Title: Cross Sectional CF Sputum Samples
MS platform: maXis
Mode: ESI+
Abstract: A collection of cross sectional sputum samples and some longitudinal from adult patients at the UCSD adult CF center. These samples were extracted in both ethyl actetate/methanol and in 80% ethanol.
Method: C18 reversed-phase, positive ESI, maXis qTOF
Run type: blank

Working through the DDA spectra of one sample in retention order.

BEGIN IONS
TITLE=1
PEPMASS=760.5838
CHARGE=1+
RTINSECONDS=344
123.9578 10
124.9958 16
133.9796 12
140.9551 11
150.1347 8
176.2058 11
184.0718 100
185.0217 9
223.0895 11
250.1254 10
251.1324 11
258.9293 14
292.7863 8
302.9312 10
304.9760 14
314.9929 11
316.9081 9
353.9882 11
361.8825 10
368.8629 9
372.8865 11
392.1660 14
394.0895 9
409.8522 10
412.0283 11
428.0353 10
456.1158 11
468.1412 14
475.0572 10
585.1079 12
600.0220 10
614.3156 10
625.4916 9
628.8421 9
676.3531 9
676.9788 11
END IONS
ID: Fragments are those of a phosphatidylcholine. Mass fits PC 34:1, C42H82NO8P, as [M+H]+.
Assigned peaks: m/z 185.0217 C4H10O6P+

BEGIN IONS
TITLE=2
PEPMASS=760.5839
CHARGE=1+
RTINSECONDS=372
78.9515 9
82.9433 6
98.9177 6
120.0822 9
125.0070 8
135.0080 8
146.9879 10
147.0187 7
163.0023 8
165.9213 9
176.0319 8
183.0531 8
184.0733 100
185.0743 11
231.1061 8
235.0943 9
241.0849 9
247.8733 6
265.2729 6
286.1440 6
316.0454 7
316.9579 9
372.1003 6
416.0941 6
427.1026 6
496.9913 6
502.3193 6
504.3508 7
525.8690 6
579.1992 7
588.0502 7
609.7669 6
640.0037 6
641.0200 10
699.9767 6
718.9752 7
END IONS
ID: [M+H]+ of PC 34:1, C42H82NO8P (rule-based lipid annotation). Only the total of carbons and double bonds is known.
Assigned peaks: m/z 176.0319 C2H11NO6P+; m/z 286.1440 C17H20NO3+

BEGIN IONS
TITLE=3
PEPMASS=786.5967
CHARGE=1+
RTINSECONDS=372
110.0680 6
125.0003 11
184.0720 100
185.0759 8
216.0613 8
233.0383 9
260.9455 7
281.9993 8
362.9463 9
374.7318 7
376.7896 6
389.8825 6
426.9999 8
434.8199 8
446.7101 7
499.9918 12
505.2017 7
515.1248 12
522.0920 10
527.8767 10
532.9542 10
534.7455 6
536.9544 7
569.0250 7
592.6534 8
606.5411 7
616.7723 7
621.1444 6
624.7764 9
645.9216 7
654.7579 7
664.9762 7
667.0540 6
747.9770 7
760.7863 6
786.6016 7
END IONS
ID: Level 3: PC 36:2 | C44H84NO8P | [M+H]+. Only the total of carbons and double bonds is known.
Assigned peaks: m/z 125.0003 C2H6O4P+; m/z 786.6016 precursor

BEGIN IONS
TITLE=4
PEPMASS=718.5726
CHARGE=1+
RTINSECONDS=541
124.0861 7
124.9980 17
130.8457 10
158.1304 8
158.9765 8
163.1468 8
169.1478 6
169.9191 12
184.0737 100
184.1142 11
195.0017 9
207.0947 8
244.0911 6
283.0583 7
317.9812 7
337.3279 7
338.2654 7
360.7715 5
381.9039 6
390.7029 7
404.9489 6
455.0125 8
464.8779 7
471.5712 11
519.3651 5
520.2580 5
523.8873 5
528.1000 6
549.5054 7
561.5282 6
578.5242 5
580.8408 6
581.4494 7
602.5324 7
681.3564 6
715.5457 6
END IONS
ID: [M+H]+ of PC O-32:1, C40H80NO7P (rule-based lipid annotation).
Assigned peaks: m/z 549.5054 C39H65O+; m/z 578.5242 C33H73NO4P+

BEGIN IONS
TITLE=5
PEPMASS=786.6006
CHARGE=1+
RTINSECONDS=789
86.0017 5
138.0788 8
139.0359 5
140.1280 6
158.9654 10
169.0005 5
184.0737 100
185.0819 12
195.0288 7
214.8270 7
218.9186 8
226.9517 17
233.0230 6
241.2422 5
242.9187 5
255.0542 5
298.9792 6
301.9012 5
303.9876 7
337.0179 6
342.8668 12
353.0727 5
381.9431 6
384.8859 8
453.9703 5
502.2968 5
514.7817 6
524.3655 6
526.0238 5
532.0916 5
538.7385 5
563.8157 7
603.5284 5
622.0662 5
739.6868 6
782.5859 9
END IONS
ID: phosphatidylcholine; PC 36:2; C44H84NO8P; [M+H]+.
Assigned peaks: m/z 185.0819 C9H13O4+; m/z 195.0288 C9H7O5+
